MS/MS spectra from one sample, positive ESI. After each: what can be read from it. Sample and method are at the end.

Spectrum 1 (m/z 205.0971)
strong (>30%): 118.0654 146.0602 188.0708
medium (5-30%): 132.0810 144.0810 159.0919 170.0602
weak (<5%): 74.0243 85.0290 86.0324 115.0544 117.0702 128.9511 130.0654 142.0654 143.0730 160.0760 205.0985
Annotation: Neutral formula C11H12N2O2 ([M+H]+); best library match Tryptophan, SMILES NC(Cc1c[nH]c2ccccc12)C(=O)O. Ambiguous: O=C(O)CNCc1c[nH]c2ccccc12 fits too. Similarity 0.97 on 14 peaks. RT 30 s.
Fragment ions: m/z 205.0985 C11H13N2O2+ precursor; m/z 188.0708 C11H10NO2+ (NH3 lost); m/z 170.0602 C11H8NO+ (H2O + NH3 lost); m/z 160.0760 C10H10NO+ (CH3NO lost); m/z 159.0919 C10H11N2+ (CH2O2 lost); m/z 146.0602 C9H8NO+ (C2H5NO lost); m/z 144.0810 C10H10N+ (CH3NO2 lost); m/z 142.0654 C10H8N+ (CH5NO2 lost); m/z 132.0810 C9H10N+ (C2H3NO2 lost); m/z 130.0654 C9H8N+ (C2H5NO2 lost); m/z 118.0654 C8H8N+ (C3H5NO2 lost); m/z 117.0702 C9H9+ (C2H4N2O2 lost); m/z 115.0544 C9H7+ (C2H6N2O2 lost); m/z 74.0243 C2H4NO2+ (C9H9N lost)

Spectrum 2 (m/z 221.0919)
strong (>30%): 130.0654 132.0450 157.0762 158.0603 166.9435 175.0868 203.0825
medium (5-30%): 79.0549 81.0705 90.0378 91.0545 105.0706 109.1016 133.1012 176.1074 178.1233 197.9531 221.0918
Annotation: Ion C11H13N2O3+, likely [M+H]+ of C11H12N2O3; structure open. Estimated probability 0.85. RT 31 s.
Fragment ions: m/z 221.0918 C11H13N2O3+ precursor; m/z 203.0825 C11H11N2O2+ (H2O lost); m/z 175.0868 C10H11N2O+ (CH2O2 lost); m/z 158.0603 C10H8NO+ (CH5NO2 lost); m/z 157.0762 C10H9N2+ (CH2O2 + H2O lost); m/z 133.1012 C10H13+ (CN2O3 lost); m/z 132.0450 C8H6NO+ (C3H7NO2 lost); m/z 130.0654 C9H8N+ (C2H5NO3 lost); m/z 109.1016 C8H13+ (C3N2O3 lost); m/z 105.0706 C8H9+ (C3H4N2O3 lost); m/z 91.0545 C7H7+ (C4H6N2O3 lost); m/z 81.0705 C6H9+ (C5H4N2O3 lost); m/z 79.0549 C6H7+ (C5H6N2O3 lost)
Possible structures for C11H12N2O3 [M+H]+ (probability): Oxindolylalanine, NC(CC1C(=O)Nc2ccccc21)C(=O)O (0.45); 2-amino-3-(3-hydroxyindol-3-yl)propanoic acid, NC(CC1(O)C=Nc2ccccc21)C(=O)O (0.05); 2-[(2-oxo-1,3-dihydroindol-3-yl)amino]propanoic acid, CC(NC1C(=O)Nc2ccccc21)C(=O)O (0.04); not listed (0.46)

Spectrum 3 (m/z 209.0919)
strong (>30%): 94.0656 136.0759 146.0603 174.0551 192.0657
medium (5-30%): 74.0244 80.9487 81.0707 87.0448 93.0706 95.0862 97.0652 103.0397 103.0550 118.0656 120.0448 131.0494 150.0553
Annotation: Level 3: C10H12N2O3 | [M+H]+ | Kynurenine or isomer | Nc1ccccc1C(=O)CC(N)C(=O)O. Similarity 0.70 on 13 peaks. RT 34 s.
Fragment ions: m/z 192.0657 C10H10NO3+ (NH3 lost); m/z 174.0551 C10H8NO2+ (H2O + NH3 lost); m/z 150.0553 C8H8NO2+ (C2H5NO lost); m/z 146.0603 C9H8NO+ (CH5NO2 lost); m/z 136.0759 C8H10NO+ (C2H3NO2 lost); m/z 120.0448 C7H6NO+ (C3H7NO2 lost); m/z 118.0656 C8H8N+ (C2H5NO3 lost); m/z 94.0656 C6H8N+ (C4H5NO3 lost); m/z 74.0244 C2H4NO2+ (C8H9NO lost)

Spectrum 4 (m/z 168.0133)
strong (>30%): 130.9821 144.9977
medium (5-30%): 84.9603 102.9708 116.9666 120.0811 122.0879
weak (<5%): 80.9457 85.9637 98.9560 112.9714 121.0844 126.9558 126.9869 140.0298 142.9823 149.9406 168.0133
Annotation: Not annotated. RT 36 s.

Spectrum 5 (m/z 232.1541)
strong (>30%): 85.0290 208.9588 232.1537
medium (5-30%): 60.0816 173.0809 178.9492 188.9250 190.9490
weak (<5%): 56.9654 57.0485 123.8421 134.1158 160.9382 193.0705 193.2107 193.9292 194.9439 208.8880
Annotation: Lipid: CAR 4:0 (C11H21NO4, [M+H]+). RT 42 s.
Fragment ions: m/z 232.1537 C11H22NO4+ precursor; m/z 173.0809 C8H13O4+ (C3H9N lost); m/z 85.0290 C4H5O2+ (C7H17NO2 lost); m/z 60.0816 C3H10N+ (C8H12O4 lost)

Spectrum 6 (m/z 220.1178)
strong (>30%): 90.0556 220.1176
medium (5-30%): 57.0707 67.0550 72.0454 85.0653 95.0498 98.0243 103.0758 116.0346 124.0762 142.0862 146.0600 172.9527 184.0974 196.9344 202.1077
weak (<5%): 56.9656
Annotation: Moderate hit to pantothenic acid, CC(C)(CO)C(O)C(=O)NCCC(=O)O; C9H17NO5 as [M+H]+. The formula is firmer than the structure. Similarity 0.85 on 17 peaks. RT 43 s.
Fragment ions: m/z 220.1176 C9H18NO5+ precursor; m/z 202.1077 C9H16NO4+ (H2O lost); m/z 184.0974 C9H14NO3+ (2 H2O lost); m/z 142.0862 C7H12NO2+ (C2H6O3 lost); m/z 124.0762 C7H10NO+ (C2H8O4 lost); m/z 116.0346 C4H6NO3+ (C5H12O2 lost); m/z 103.0758 C5H11O2+ (C4H7NO3 lost); m/z 98.0243 C4H4NO2+ (C5H14O3 lost); m/z 95.0498 C6H7O+ (C3H11NO4 lost); m/z 90.0556 C3H8NO2+ (C6H10O3 lost); m/z 85.0653 C5H9O+ (C4H9NO4 lost); m/z 72.0454 C3H6NO+ (C6H12O4 lost); m/z 67.0550 C5H7+ (C4H11NO5 lost); m/z 57.0707 C4H9+ (C5H9NO5 lost)

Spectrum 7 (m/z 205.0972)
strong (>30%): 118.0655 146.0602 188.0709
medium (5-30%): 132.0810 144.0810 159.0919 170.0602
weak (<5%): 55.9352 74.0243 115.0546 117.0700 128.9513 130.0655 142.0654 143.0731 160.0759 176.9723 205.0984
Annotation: Tryptophan, C11H12N2O2, [M+H]+, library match (level 2). SMILES OC(=O)C(N)Cc1c[nH]c2ccccc12 Could also be O=C(O)CNCc1c[nH]c2ccccc12. Compound class: Organoheterocyclic compounds / Indoles and derivatives. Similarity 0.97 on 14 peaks. RT 51 s.
Fragment ions: m/z 205.0984 C11H13N2O2+ precursor; m/z 188.0709 C11H10NO2+ (NH3 lost); m/z 170.0602 C11H8NO+ (H2O + NH3 lost); m/z 160.0759 C10H10NO+ (CH3NO lost); m/z 159.0919 C10H11N2+ (CH2O2 lost); m/z 146.0602 C9H8NO+ (C2H5NO lost); m/z 144.0810 C10H10N+ (CH3NO2 lost); m/z 142.0654 C10H8N+ (CH5NO2 lost); m/z 132.0810 C9H10N+ (C2H3NO2 lost); m/z 130.0655 C9H8N+ (C2H5NO2 lost); m/z 118.0655 C8H8N+ (C3H5NO2 lost); m/z 117.0700 C9H9+ (C2H4N2O2 lost); m/z 115.0546 C9H7+ (C2H6N2O2 lost); m/z 74.0243 C2H4NO2+ (C9H9N lost)

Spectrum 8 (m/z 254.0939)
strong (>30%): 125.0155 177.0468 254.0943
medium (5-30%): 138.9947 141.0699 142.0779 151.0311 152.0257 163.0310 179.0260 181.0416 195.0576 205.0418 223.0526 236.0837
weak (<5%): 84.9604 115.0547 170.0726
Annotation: Ion C13H17ClNO2+, likely [M+H]+ of C13H16ClNO2; structure open. Class: Benzene and substituted derivatives. Estimated probability 0.99. RT 52 s.
Fragment ions: m/z 254.0943 C13H17ClNO2+ precursor; m/z 236.0837 C13H15ClNO+ (H2O lost); m/z 223.0526 C12H12ClO2+ (CH5N lost); m/z 205.0418 C12H10ClO+ (CH7NO lost); m/z 195.0576 C11H12ClO+ (C2H5NO lost); m/z 181.0416 C10H10ClO+ (C3H7NO lost); m/z 179.0260 C10H8ClO+ (C3H9NO lost); m/z 177.0468 C11H10Cl+ (C2H7NO2 lost); m/z 170.0726 C12H10O+•; m/z 163.0310 C10H8Cl+ (C3H9NO2 lost); m/z 151.0311 C9H8Cl+ (C4H9NO2 lost); m/z 142.0779 C11H10+•; m/z 141.0699 C11H9+ (C2H8ClNO2 lost); m/z 138.9947 C7H4ClO+ (C6H13NO lost); m/z 125.0155 C7H6Cl+ (C6H11NO2 lost); m/z 115.0547 C9H7+ (C4H10ClNO2 lost)
Possible structures for C13H16ClNO2 [M+H]+ (probability): Cyclohexanone, 2-(2-chlorophenyl)-6-hydroxy-2-(methylamino), CNC1(c2ccccc2Cl)CCCC(O)C1=O (0.35); 4-Hydroxyketamine, CNC1(c2ccccc2Cl)CC(O)CCC1=O (0.12); CNC1(c2ccccc2Cl)CCC(O)CC1=O (0.11); not listed (0.42)

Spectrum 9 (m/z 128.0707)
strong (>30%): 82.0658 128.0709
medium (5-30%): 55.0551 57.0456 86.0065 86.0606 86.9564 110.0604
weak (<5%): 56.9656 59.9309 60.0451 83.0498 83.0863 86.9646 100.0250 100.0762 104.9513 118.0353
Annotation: Composition C6H10NO2+; not identified further. Estimated probability 1.00. RT 54 s.
Fragment ions: m/z 128.0709 C6H10NO2+ precursor; m/z 110.0604 C6H8NO+ (H2O lost); m/z 100.0762 C5H10NO+ (CO lost); m/z 86.0606 C4H8NO+ (C2H2O lost); m/z 82.0658 C5H8N+ (CH2O2 lost); m/z 55.0551 C4H7+ (C2H3NO2 lost)

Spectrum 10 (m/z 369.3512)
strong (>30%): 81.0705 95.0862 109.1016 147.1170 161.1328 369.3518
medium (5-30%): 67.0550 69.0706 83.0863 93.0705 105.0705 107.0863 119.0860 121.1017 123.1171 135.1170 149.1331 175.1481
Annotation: Composition C27H45+; not identified further. Class: Steroids and steroid derivatives. Estimated probability 1.00. RT 70 s.
Fragment ions: m/z 369.3518 C27H45+ precursor; m/z 175.1481 C13H19+ (C14H26 lost); m/z 161.1328 C12H17+; m/z 149.1331 C11H17+; m/z 147.1170 C11H15+; m/z 135.1170 C10H15+; m/z 123.1171 C9H15+; m/z 121.1017 C9H13+; m/z 119.0860 C9H11+; m/z 109.1016 C8H13+; m/z 107.0863 C8H11+; m/z 105.0705 C8H9+; m/z 95.0862 C7H11+; m/z 93.0705 C7H9+; m/z 83.0863 C6H11+; m/z 81.0705 C6H9+; m/z 69.0706 C5H9+; m/z 67.0550 C5H7+

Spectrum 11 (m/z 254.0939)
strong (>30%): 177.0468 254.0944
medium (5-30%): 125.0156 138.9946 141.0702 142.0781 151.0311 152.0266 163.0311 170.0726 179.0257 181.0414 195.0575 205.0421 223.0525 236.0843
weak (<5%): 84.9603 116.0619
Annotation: Ion C13H17ClNO2+, likely [M+H]+ of C13H16ClNO2; structure open. Class: Benzene and substituted derivatives. Estimated probability 0.99. RT 75 s.
Fragment ions: m/z 254.0944 C13H17ClNO2+ precursor; m/z 236.0843 C13H15ClNO+ (H2O lost); m/z 223.0525 C12H12ClO2+ (CH5N lost); m/z 205.0421 C12H10ClO+ (CH7NO lost); m/z 195.0575 C11H12ClO+ (C2H5NO lost); m/z 181.0414 C10H10ClO+ (C3H7NO lost); m/z 179.0257 C10H8ClO+ (C3H9NO lost); m/z 177.0468 C11H10Cl+ (C2H7NO2 lost); m/z 170.0726 C12H10O+•; m/z 163.0311 C10H8Cl+ (C3H9NO2 lost); m/z 152.0266 C8H7ClN+ (C5H10O2 lost); m/z 151.0311 C9H8Cl+ (C4H9NO2 lost); m/z 142.0781 C11H10+•; m/z 141.0702 C11H9+ (C2H8ClNO2 lost); m/z 138.9946 C7H4ClO+ (C6H13NO lost); m/z 125.0156 C7H6Cl+ (C6H11NO2 lost)
Possible structures for C13H16ClNO2 [M+H]+ (probability): Cyclohexanone, 2-(2-chlorophenyl)-6-hydroxy-2-(methylamino), CNC1(c2ccccc2Cl)CCCC(O)C1=O (0.35); 4-Hydroxyketamine, CNC1(c2ccccc2Cl)CC(O)CCC1=O (0.12); CNC1(c2ccccc2Cl)CCC(O)CC1=O (0.11); not listed (0.42)

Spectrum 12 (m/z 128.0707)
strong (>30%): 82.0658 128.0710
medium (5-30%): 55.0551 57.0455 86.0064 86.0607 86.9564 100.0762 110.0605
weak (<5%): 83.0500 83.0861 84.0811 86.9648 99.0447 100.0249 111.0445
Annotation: Composition C6H10NO2+; not identified further. Estimated probability 1.00. RT 85 s.
Fragment ions: m/z 128.0710 C6H10NO2+ precursor; m/z 110.0605 C6H8NO+ (H2O lost); m/z 100.0762 C5H10NO+ (CO lost); m/z 86.0607 C4H8NO+ (C2H2O lost); m/z 82.0658 C5H8N+ (CH2O2 lost); m/z 55.0551 C4H7+ (C2H3NO2 lost)

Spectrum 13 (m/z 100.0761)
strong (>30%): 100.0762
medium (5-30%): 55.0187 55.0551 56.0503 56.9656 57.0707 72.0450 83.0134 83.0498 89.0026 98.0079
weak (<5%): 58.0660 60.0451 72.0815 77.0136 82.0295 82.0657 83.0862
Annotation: Composition C5H10NO+; not identified further. Estimated probability 0.92. RT 94 s.
Fragment ions: m/z 100.0762 C5H10NO+ precursor; m/z 83.0498 C5H7O+ (NH3 lost); m/z 82.0657 C5H8N+ (H2O lost); m/z 72.0815 C4H10N+ (CO lost); m/z 72.0450 C3H6NO+ (C2H4 lost); m/z 60.0451 C2H6NO+ (C3H4 lost); m/z 58.0660 C3H8N+ (C2H2O lost); m/z 57.0707 C4H9+ (HNCO lost); m/z 56.0503 C3H6N+ (C2H4O lost); m/z 55.0551 C4H7+ (CH3NO lost); m/z 55.0187 C3H3O+ (C2H7N lost)

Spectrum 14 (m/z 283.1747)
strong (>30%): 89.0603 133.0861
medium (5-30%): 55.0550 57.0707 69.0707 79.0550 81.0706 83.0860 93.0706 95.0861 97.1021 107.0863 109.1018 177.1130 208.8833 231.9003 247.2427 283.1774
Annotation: [M+H]+ of C12H26O7: Hexaethylene glycol, OCCOCCOCCOCCOCCOCCO. Class: Organooxygen compounds. Estimated probability 0.92. RT 123 s.
Fragment ions: m/z 283.1774 C12H27O7+ precursor; m/z 177.1130 C8H17O4+ (*CCOCCOCCOCCO); m/z 133.0861 C6H13O3+ (*CCOCCOCCO); m/z 109.1018 C8H13+ (C4H14O7 lost); m/z 107.0863 C8H11+ (C4H16O7 lost); m/z 97.1021 C7H13+ (C5H14O7 lost); m/z 95.0861 C7H11+ (C5H16O7 lost); m/z 93.0706 C7H9+ (C5H18O7 lost); m/z 89.0603 C4H9O2+ (*CCOCCO); m/z 83.0860 C6H11+; m/z 81.0706 C6H9+; m/z 79.0550 C6H7+; m/z 69.0707 C5H9+; m/z 57.0707 C4H9+; m/z 55.0550 C4H7+
Possible structures for C12H26O7 [M+H]+ (probability): Hexaethylene glycol, OCCOCCOCCOCCOCCOCCO (0.92); not listed (0.08)

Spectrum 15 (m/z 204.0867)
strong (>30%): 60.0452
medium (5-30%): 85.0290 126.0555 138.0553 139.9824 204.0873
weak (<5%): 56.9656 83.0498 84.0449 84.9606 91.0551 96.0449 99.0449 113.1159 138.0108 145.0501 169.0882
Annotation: Composition C8H14NO5+; not identified further. Estimated probability 0.99. RT 126 s.
Fragment ions: m/z 204.0873 C8H14NO5+ precursor; m/z 138.0553 C7H8NO2+ (CH6O3 lost); m/z 126.0555 C6H8NO2+ (C2H6O3 lost); m/z 85.0290 C4H5O2+ (C4H9NO3 lost); m/z 60.0452 C2H6NO+ (C6H8O4 lost)
Possible structures (probability): N-Acetyl-glucopyranosylamine, CC(=O)NC1OC(CO)C(O)C(O)C1O as [M+H-H2O]+ (0.08); CC1=NC2C(O1)OC(CO)C(O)C2O as [M+H]+ (0.03); CC(=O)NC1C2OCC(O2)C(O)C1O as [M+H]+ (0.03); not listed (0.86)

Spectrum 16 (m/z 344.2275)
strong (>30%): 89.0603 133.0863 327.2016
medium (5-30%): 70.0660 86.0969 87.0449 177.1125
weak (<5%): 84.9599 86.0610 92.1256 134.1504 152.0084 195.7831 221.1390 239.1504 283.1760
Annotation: [M+NH4]+ of C14H30O8: heptaethylene glycol, OCCOCCOCCOCCOCCOCCOCCO. Class: Organooxygen compounds. Estimated probability 0.95. RT 127 s.
Fragment ions: m/z 327.2016 C14H31O8+ (NH3 lost); m/z 177.1125 C8H17O4+ (*CCOCCOCCOCCO); m/z 133.0863 C6H13O3+ (*CCOCCOCCO); m/z 89.0603 C4H9O2+ (*CCOCCO); m/z 87.0449 C4H7O2+
Possible structures for C14H30O8 [M+NH4]+ (probability): heptaethylene glycol, OCCOCCOCCOCCOCCOCCOCCO (0.95); not listed (0.05)

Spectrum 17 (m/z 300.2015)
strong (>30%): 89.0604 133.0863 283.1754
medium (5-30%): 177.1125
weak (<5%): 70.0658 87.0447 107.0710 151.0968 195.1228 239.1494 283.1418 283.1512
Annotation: [M+NH4]+ of C12H26O7: Hexaethylene glycol, OCCOCCOCCOCCOCCOCCO. Class: Organooxygen compounds. Estimated probability 0.95. RT 130 s.
Fragment ions: m/z 283.1754 C12H27O7+ (NH3 lost); m/z 133.0863 C6H13O3+ (*CCOCCOCCO); m/z 89.0604 C4H9O2+ (*CCOCCO)
Possible structures for C12H26O7 [M+NH4]+ (probability): Hexaethylene glycol, OCCOCCOCCOCCOCCOCCO (0.95); not listed (0.05)

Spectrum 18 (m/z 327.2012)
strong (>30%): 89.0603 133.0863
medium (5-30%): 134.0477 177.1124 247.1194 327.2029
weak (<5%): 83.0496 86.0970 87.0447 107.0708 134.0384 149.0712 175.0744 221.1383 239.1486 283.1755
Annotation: [M+H]+ of C14H30O8: heptaethylene glycol, OCCOCCOCCOCCOCCOCCOCCO. Class: Organooxygen compounds. Estimated probability 0.97. RT 130 s.
Fragment ions: m/z 327.2029 C14H31O8+ precursor; m/z 247.1194 C11H19O6+ (C3H12O2 lost); m/z 177.1124 C8H17O4+ (*CCOCCOCCOCCO); m/z 133.0863 C6H13O3+ (*CCOCCOCCO); m/z 89.0603 C4H9O2+ (*CCOCCO); m/z 87.0447 C4H7O2+
Possible structures for C14H30O8 [M+H]+ (probability): heptaethylene glycol, OCCOCCOCCOCCOCCOCCOCCO (0.97); not listed (0.03)

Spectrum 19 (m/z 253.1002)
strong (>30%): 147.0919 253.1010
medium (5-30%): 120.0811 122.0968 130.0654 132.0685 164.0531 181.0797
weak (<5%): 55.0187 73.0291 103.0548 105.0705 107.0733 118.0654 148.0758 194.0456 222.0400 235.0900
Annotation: Ion C12H17N2O2S+, likely [M+H]+ of C12H16N2O2S; structure open. Class: Benzene and substituted derivatives. Estimated probability 0.89. RT 132 s.
Fragment ions: m/z 253.1010 C12H17N2O2S+ precursor; m/z 235.0900 C12H15N2OS+ (H2O lost); m/z 181.0797 C9H13N2S+ (C3H4O2 lost); m/z 164.0531 C9H10NS+ (C3H7NO2 lost); m/z 147.0919 C9H11N2+ (C3H6O2S lost); m/z 132.0685 C8H8N2+•; m/z 130.0654 C9H8N+ (C3H9NO2S lost); m/z 122.0968 C8H12N+ (C4H5NO2S lost); m/z 120.0811 C8H10N+ (C4H7NO2S lost); m/z 105.0705 C8H9+ (C4H8N2O2S lost); m/z 103.0548 C8H7+ (C4H10N2O2S lost); m/z 73.0291 C3H5O2+ (C9H12N2S lost)
Possible structures for C12H16N2O2S [M+H]+ (probability): Cc1cccc(C)c1N=C(N)SCCC(=O)O (in silico) (0.17); not listed (0.83)

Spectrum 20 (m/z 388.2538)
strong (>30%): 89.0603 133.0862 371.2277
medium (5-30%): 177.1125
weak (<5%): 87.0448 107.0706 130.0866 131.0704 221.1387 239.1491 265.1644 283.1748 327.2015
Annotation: [M+NH4]+ of C16H34O9: Octaethylene glycol, OCCOCCOCCOCCOCCOCCOCCOCCO. Class: Organooxygen compounds. Estimated probability 0.92. RT 132 s.
Fragment ions: m/z 371.2277 C16H35O9+ (NH3 lost); m/z 327.2015 C14H31O8+ (*OCCOCCOCCOCCOCCOCCOCCO); m/z 177.1125 C8H17O4+ (*CCOCCOCCOCCO); m/z 133.0862 C6H13O3+ (*CCOCCOCCO); m/z 89.0603 C4H9O2+ (*CCOCCO); m/z 87.0448 C4H7O2+
Possible structures for C16H34O9 [M+NH4]+ (probability): Octaethylene glycol, OCCOCCOCCOCCOCCOCCOCCOCCO (0.92); not listed (0.08)

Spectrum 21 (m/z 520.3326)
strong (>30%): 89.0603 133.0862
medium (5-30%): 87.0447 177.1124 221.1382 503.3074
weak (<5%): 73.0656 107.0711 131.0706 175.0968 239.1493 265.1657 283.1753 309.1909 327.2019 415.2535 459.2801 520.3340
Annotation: [M+NH4]+ of undecaethylene glycol (C22H46O12); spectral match. OCCOCCOCCOCCOCCOCCOCCOCCOCCOCCOCCO Stereochemistry is not determined. Compound class: Organic oxygen compounds > Organooxygen compounds. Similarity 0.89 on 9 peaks. RT 137 s.
Fragment ions: m/z 520.3340 C22H50NO12+ precursor; m/z 503.3074 C22H47O12+ (NH3 lost); m/z 221.1382 C10H21O5+ (*CCOCCOCCOCCOCCO); m/z 177.1124 C8H17O4+ (*CCOCCOCCOCCO); m/z 175.0968 C8H15O4+; m/z 133.0862 C6H13O3+ (*CCOCCOCCO); m/z 131.0706 C6H11O3+; m/z 89.0603 C4H9O2+ (*CCOCCO); m/z 87.0447 C4H7O2+; m/z 73.0656 C4H9O+

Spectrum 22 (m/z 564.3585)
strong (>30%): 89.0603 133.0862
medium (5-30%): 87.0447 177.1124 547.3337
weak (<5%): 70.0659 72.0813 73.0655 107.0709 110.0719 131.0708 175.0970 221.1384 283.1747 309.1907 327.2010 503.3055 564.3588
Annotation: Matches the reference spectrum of dodecaethylene glycol. Formula C24H50O13, ion [M+NH4]+, structure OCCOCCOCCOCCOCCOCCOCCOCCOCCOCCOCCOCCO. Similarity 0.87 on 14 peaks. RT 138 s.
Fragment ions: m/z 564.3588 C24H54NO13+ precursor; m/z 547.3337 C24H51O13+ (NH3 lost); m/z 309.1907 C14H29O7+ (*CCOCCOCCOCCOCCOCCOCCO); m/z 221.1384 C10H21O5+ (*CCOCCOCCOCCOCCO); m/z 177.1124 C8H17O4+ (*CCOCCOCCOCCO); m/z 175.0970 C8H15O4+; m/z 133.0862 C6H13O3+ (*CCOCCOCCO); m/z 131.0708 C6H11O3+; m/z 89.0603 C4H9O2+ (*CCOCCO); m/z 87.0447 C4H7O2+; m/z 73.0655 C4H9O+

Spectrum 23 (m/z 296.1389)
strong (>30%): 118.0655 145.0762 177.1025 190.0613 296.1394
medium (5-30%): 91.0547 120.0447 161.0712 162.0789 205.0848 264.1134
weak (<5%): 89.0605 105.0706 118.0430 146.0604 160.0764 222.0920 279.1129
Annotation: Tentative composition C17H18N3O2+. This ion alone may not settle the call. Estimated probability 0.79. RT 139 s.
Fragment ions: m/z 296.1394 C17H18N3O2+ precursor; m/z 264.1134 C16H14N3O+ (CH4O lost); m/z 205.0848 C10H11N3O2+•; m/z 190.0613 C9H8N3O2+ (C8H10 lost); m/z 177.1025 C10H13N2O+ (C7H5NO lost); m/z 161.0712 C9H9N2O+ (C8H9NO lost); m/z 145.0762 C9H9N2+ (C8H9NO2 lost); m/z 120.0447 C7H6NO+ (C10H12N2O lost); m/z 118.0655 C8H8N+ (C9H10N2O2 lost); m/z 91.0547 C7H7+

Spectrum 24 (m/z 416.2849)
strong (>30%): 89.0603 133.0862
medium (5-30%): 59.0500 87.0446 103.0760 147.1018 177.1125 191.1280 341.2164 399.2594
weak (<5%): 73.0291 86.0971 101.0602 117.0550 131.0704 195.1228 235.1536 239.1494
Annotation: Ion C18H42NO9+, likely [M+NH4]+ of C18H38O9; structure open. Class: Organooxygen compounds. Estimated probability 0.98. RT 139 s.
Fragment ions: m/z 399.2594 C18H39O9+ (NH3 lost); m/z 191.1280 C9H19O4+; m/z 177.1125 C8H17O4+; m/z 147.1018 C7H15O3+; m/z 133.0862 C6H13O3+; m/z 103.0760 C5H11O2+; m/z 89.0603 C4H9O2+; m/z 87.0446 C4H7O2+; m/z 73.0291 C3H5O2+; m/z 59.0500 C3H7O+
Possible structures for C18H38O9 [M+NH4]+ (probability): CC(O)COC(C)COCCOCCOCCOCCOCCOCCO (in silico) (0.13); COCCOCCOCCOCCOCCOCCOCCOCCCO (0.05); COCCOCCOCCOCCOCCOCCOCCOCCOC (0.05); CC(CO)OCC(C)OCCOCCOCCOCCOCCOCCO (in silico) (0.03); not listed (0.74)

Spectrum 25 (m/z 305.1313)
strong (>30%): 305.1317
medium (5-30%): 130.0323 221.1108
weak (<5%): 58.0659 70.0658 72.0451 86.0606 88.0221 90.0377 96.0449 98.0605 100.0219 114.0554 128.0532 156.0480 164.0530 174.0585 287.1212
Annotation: Ion C16H21N2O2S+, likely [M+H]+ of C16H20N2O2S; structure open. Estimated probability 0.80. RT 140 s.
Fragment ions: m/z 305.1317 C16H21N2O2S+ precursor; m/z 221.1108 C12H17N2S+ (C4H4O2 lost); m/z 174.0585 C7H12NO2S+ (C9H9N lost); m/z 156.0480 C7H10NOS+ (C9H11NO lost); m/z 130.0323 C5H8NOS+ (C11H13NO lost); m/z 128.0532 C6H10NS+ (C10H11NO2 lost); m/z 114.0554 C5H8NO2+ (C11H13NS lost); m/z 100.0219 C4H6NS+; m/z 98.0605 C5H8NO+; m/z 96.0449 C5H6NO+; m/z 90.0377 C3H8NS+; m/z 88.0221 C3H6NS+; m/z 86.0606 C4H8NO+; m/z 58.0659 C3H8N+

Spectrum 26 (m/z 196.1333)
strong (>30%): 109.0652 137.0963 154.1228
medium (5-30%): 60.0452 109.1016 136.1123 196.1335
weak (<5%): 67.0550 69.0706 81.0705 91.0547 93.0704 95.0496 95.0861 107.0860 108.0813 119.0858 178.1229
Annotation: Composition C11H18NO2+; not identified further. Estimated probability 1.00. RT 142 s.
Fragment ions: m/z 196.1335 C11H18NO2+ precursor; m/z 154.1228 C9H16NO+ (C2H2O lost); m/z 137.0963 C9H13O+ (C2H5NO lost); m/z 136.1123 C9H14N+ (C2H4O2 lost); m/z 119.0858 C9H11+ (C2H7NO2 lost); m/z 109.1016 C8H13+ (C3H5NO2 lost); m/z 109.0652 C7H9O+ (C4H9NO lost); m/z 67.0550 C5H7+ (C6H11NO2 lost); m/z 60.0452 C2H6NO+ (C9H12O lost)

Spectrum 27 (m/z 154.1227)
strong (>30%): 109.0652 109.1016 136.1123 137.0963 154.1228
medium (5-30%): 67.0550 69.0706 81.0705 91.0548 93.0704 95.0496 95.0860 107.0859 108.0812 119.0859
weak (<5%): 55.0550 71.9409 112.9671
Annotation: Composition C9H16NO+; not identified further. Estimated probability 0.99. RT 143 s.
Fragment ions: m/z 154.1228 C9H16NO+ precursor; m/z 137.0963 C9H13O+ (NH3 lost); m/z 136.1123 C9H14N+ (H2O lost); m/z 119.0859 C9H11+ (H2O + NH3 lost); m/z 109.1016 C8H13+ (CH3NO lost); m/z 109.0652 C7H9O+ (C2H7N lost); m/z 108.0812 C7H10N+ (C2H6O lost); m/z 107.0859 C8H11+ (CH5NO lost); m/z 95.0860 C7H11+ (C2H5NO lost); m/z 95.0496 C6H7O+ (C3H9N lost); m/z 93.0704 C7H9+ (C2H7NO lost); m/z 91.0548 C7H7+ (C2H9NO lost); m/z 81.0705 C6H9+ (C3H7NO lost); m/z 69.0706 C5H9+ (C4H7NO lost); m/z 67.0550 C5H7+ (C4H9NO lost)

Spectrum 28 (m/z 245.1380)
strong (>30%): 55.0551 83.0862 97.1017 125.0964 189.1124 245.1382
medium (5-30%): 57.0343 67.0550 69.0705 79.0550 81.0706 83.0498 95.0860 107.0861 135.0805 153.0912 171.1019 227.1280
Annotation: Composition C12H21O5+; not identified further. Estimated probability 1.00. RT 143 s.
Fragment ions: m/z 245.1382 C12H21O5+ precursor; m/z 227.1280 C12H19O4+ (H2O lost); m/z 189.1124 C9H17O4+ (C3H4O lost); m/z 171.1019 C9H15O3+ (C3H6O2 lost); m/z 153.0912 C9H13O2+ (C3H8O3 lost); m/z 135.0805 C9H11O+ (C3H10O4 lost); m/z 125.0964 C8H13O+ (C4H8O4 lost); m/z 107.0861 C8H11+ (C4H10O5 lost); m/z 97.1017 C7H13+ (C5H8O5 lost); m/z 95.0860 C7H11+ (C5H10O5 lost); m/z 83.0862 C6H11+ (C6H10O5 lost); m/z 83.0498 C5H7O+ (C7H14O4 lost); m/z 81.0706 C6H9+ (C6H12O5 lost); m/z 79.0550 C6H7+ (C6H14O5 lost); m/z 69.0705 C5H9+ (C7H12O5 lost); m/z 67.0550 C5H7+ (C7H14O5 lost); m/z 57.0343 C3H5O+ (C9H16O4 lost); m/z 55.0551 C4H7+ (C8H14O5 lost)

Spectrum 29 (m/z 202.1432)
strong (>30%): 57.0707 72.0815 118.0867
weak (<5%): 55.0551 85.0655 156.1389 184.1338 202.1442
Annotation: Ion C10H20NO3+, likely [M+H]+ of C10H19NO3; structure open. Class: Carboxylic acids and derivatives. Estimated probability 0.99. RT 147 s.
Fragment ions: m/z 202.1442 C10H20NO3+ precursor; m/z 118.0867 C5H12NO2+ (C5H8O lost); m/z 72.0815 C4H10N+ (C6H10O3 lost); m/z 57.0707 C4H9+ (C6H11NO3 lost)
Possible structures for C10H19NO3 [M+H]+ (probability): 3-methyl-2-(2-methylbutanoylamino)butanoic acid, CCC(C)C(=O)NC(C(=O)O)C(C)C (in silico) (0.07); CC(C)CC(=O)NC(C(=O)O)C(C)C (0.04); not listed (0.89)

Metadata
Sample origin: Mus musculus
MS platform: Q Exactive Plus
Method: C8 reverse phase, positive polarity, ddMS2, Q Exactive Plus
Latitude and longitude as deposited: 35.19 N, 97.44 W
Extract: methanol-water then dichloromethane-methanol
Material: plasma
Treatment: influenza A virus infection
Health: influenza
Data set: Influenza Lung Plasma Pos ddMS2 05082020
